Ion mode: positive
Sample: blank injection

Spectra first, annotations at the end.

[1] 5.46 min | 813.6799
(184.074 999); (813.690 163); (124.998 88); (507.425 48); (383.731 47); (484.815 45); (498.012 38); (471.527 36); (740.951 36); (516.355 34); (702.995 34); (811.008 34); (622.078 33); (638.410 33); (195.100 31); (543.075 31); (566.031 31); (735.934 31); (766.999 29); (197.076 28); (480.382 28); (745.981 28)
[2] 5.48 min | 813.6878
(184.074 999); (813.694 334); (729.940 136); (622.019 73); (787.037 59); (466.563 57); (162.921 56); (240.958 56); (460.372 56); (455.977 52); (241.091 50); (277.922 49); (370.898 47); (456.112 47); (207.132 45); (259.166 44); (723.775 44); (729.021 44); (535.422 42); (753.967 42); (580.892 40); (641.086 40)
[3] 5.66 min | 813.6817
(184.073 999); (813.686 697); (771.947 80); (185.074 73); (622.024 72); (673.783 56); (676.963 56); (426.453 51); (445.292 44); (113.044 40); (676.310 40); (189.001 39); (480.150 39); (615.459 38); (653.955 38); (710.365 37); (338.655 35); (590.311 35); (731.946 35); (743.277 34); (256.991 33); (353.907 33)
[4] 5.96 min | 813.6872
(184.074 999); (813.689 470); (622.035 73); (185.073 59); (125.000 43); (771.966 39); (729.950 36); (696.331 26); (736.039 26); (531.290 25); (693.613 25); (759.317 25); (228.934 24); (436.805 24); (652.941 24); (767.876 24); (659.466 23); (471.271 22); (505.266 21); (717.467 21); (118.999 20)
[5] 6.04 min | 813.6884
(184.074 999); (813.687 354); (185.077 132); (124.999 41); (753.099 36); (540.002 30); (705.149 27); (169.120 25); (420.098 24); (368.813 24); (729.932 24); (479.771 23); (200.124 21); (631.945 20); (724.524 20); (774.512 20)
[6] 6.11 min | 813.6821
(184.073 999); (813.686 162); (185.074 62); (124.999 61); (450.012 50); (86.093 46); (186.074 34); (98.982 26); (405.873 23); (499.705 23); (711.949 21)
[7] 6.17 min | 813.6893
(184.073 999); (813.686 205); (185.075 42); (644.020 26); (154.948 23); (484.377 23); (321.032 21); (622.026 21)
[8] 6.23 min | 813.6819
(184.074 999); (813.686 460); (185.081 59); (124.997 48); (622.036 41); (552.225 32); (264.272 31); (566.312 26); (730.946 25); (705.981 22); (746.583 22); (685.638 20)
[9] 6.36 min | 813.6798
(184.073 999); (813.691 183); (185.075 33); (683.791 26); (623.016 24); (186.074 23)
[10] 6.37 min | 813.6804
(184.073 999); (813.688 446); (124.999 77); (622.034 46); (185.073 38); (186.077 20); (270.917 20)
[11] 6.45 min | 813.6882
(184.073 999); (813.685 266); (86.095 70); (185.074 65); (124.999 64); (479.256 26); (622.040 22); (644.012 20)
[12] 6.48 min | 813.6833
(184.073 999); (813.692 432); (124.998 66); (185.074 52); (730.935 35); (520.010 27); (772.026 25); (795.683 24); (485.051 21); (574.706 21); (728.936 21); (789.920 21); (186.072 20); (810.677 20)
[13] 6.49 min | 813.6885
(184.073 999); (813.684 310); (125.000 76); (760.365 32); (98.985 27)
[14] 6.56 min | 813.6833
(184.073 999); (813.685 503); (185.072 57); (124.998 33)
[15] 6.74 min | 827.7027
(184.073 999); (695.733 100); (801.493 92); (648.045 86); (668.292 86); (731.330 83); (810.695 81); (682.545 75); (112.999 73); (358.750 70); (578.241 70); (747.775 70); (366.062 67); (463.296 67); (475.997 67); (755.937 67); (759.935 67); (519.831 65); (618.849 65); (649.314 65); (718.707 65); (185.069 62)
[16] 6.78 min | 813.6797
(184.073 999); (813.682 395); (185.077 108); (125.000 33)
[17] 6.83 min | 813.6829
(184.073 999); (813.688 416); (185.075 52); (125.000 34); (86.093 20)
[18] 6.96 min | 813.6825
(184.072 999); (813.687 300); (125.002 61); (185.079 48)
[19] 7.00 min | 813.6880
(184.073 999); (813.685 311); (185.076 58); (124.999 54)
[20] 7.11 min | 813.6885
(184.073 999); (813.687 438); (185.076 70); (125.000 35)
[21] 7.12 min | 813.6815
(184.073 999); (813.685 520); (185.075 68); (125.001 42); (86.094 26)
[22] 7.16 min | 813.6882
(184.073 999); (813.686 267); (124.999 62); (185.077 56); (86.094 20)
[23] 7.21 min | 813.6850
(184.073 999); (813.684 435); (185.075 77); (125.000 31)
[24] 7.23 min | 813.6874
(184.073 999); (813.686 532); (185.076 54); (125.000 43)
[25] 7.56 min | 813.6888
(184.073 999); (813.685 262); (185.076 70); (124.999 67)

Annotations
1 (813.6799): [M+H]+ of SM 42:2;O2, C47H93N2O6P (rule-based lipid annotation). Only the total of carbons and double bonds is known.
Peak assignments: m/z 124.998 C4HN2O3+; m/z 184.074 C5H15NO4P+; m/z 813.690 C47H94N2O6P+ precursor
2 (813.6878): SM 42:2;O2, C47H93N2O6P, [M+H]+; sphingomyelin by its class-specific fragments.
Peak assignments: m/z 184.074 C5H15NO4P+; m/z 535.422 C28H60N2O5P+
3 (813.6817): Fragments are those of a sphingomyelin. Mass fits SM 42:2;O2, C47H93N2O6P, as [M+H]+.
Peak assignments: m/z 184.073 C5H15NO4P+; m/z 813.686 C47H94N2O6P+ precursor
4 (813.6872): Lipid: SM 42:2;O2 (C47H93N2O6P, [M+H]+). Sum composition; the individual chains are not resolved.
Peak assignments: m/z 125.000 C2H6O4P+; m/z 184.074 C5H15NO4P+; m/z 813.689 C47H94N2O6P+ precursor
5 (813.6884): Fragments are those of a sphingomyelin. Mass fits SM 42:2;O2, C47H93N2O6P, as [M+H]+.
Peak assignments: m/z 124.999 C2H6O4P+; m/z 184.074 C5H15NO4P+; m/z 813.687 C47H94N2O6P+ precursor
6 (813.6821): Level 3: SM 42:2;O2 | C47H93N2O6P | [M+H]+.
Peak assignments: m/z 124.999 C2H6O4P+; m/z 184.073 C5H15NO4P+; m/z 813.686 C47H94N2O6P+ precursor
7 (813.6893): Lipid SM 42:2;O2 (C47H93N2O6P, [M+H]+); chains and positions are not fixed.
Peak assignments: m/z 184.073 C5H15NO4P+; m/z 813.686 C47H94N2O6P+ precursor
8 (813.6819): SM 42:2;O2, C47H93N2O6P, [M+H]+; sphingomyelin by its class-specific fragments.
Peak assignments: m/z 124.997 C4HN2O3+; m/z 184.074 C5H15NO4P+; m/z 813.686 C47H94N2O6P+ precursor
9 (813.6798): [M+H]+ of SM 42:2;O2, C47H93N2O6P (rule-based lipid annotation). Only the total of carbons and double bonds is known.
Peak assignments: m/z 184.073 C5H15NO4P+; m/z 813.691 C47H94N2O6P+ precursor
10 (813.6804): Fragments are those of a sphingomyelin. Mass fits SM 42:2;O2, C47H93N2O6P, as [M+H]+.
Peak assignments: m/z 124.999 C2H6O4P+; m/z 184.073 C5H15NO4P+; m/z 813.688 C47H94N2O6P+ precursor
11 (813.6882): Fragments are those of a sphingomyelin. Mass fits SM 42:2;O2, C47H93N2O6P, as [M+H]+.
Peak assignments: m/z 124.999 C2H6O4P+; m/z 184.073 C5H15NO4P+; m/z 813.685 C47H94N2O6P+ precursor
12 (813.6833): SM 42:2;O2, C47H93N2O6P, [M+H]+; sphingomyelin by its class-specific fragments.
Peak assignments: m/z 124.998 C4HN2O3+; m/z 184.073 C5H15NO4P+; m/z 813.692 C47H94N2O6P+ precursor
13 (813.6885): SM 42:2;O2, C47H93N2O6P, [M+H]+; sphingomyelin by its class-specific fragments.
Peak assignments: m/z 125.000 C2H6O4P+; m/z 184.073 C5H15NO4P+; m/z 813.684 C47H94N2O6P+ precursor
14 (813.6833): Fragments are those of a sphingomyelin. Mass fits SM 42:2;O2, C47H93N2O6P, as [M+H]+.
Peak assignments: m/z 184.073 C5H15NO4P+; m/z 813.685 C47H94N2O6P+ precursor
15 (827.7027): sphingomyelin; SM 43:2;O2; C48H95N2O6P; [M+H]+. Only the total of carbons and double bonds is known.
Peak assignments: m/z 184.073 C5H15NO4P+; m/z 185.069 C4H14N2O4P+; m/z 718.707 C47H92NO3+
16 (813.6797): SM 42:2;O2, C47H93N2O6P, [M+H]+; sphingomyelin by its class-specific fragments. Only the total of carbons and double bonds is known.
Peak assignments: m/z 184.073 C5H15NO4P+; m/z 813.682 C47H94N2O6P+ precursor
17 (813.6829): Lipid: SM 42:2;O2 (C47H93N2O6P, [M+H]+).
Peak assignments: m/z 184.073 C5H15NO4P+; m/z 813.688 C47H94N2O6P+ precursor
18 (813.6825): [M+H]+ of SM 42:2;O2, C47H93N2O6P (rule-based lipid annotation).
Peak assignments: m/z 184.072 C5H15NO4P+; m/z 813.687 C47H94N2O6P+ precursor
19 (813.6880): Fragments are those of a sphingomyelin. Mass fits SM 42:2;O2, C47H93N2O6P, as [M+H]+.
Peak assignments: m/z 124.999 C2H6O4P+; m/z 184.073 C5H15NO4P+; m/z 813.685 C47H94N2O6P+ precursor
20 (813.6885): sphingomyelin; SM 42:2;O2; C47H93N2O6P; [M+H]+.
Peak assignments: m/z 184.073 C5H15NO4P+; m/z 813.687 C47H94N2O6P+ precursor
21 (813.6815): sphingomyelin; SM 42:2;O2; C47H93N2O6P; [M+H]+.
Peak assignments: m/z 184.073 C5H15NO4P+; m/z 813.685 C47H94N2O6P+ precursor
22 (813.6882): Lipid: SM 42:2;O2 (C47H93N2O6P, [M+H]+).
Peak assignments: m/z 124.999 C2H6O4P+; m/z 184.073 C5H15NO4P+; m/z 813.686 C47H94N2O6P+ precursor
23 (813.6850): Lipid SM 42:2;O2 (C47H93N2O6P, [M+H]+); chains and positions are not fixed.
Peak assignments: m/z 184.073 C5H15NO4P+; m/z 813.684 C47H94N2O6P+ precursor
24 (813.6874): Lipid: SM 42:2;O2 (C47H93N2O6P, [M+H]+).
Peak assignments: m/z 125.000 C2H6O4P+; m/z 184.073 C5H15NO4P+; m/z 813.686 C47H94N2O6P+ precursor
25 (813.6888): sphingomyelin; SM 42:2;O2; C47H93N2O6P; [M+H]+.
Peak assignments: m/z 124.999 C2H6O4P+; m/z 184.073 C5H15NO4P+; m/z 813.685 C47H94N2O6P+ precursor
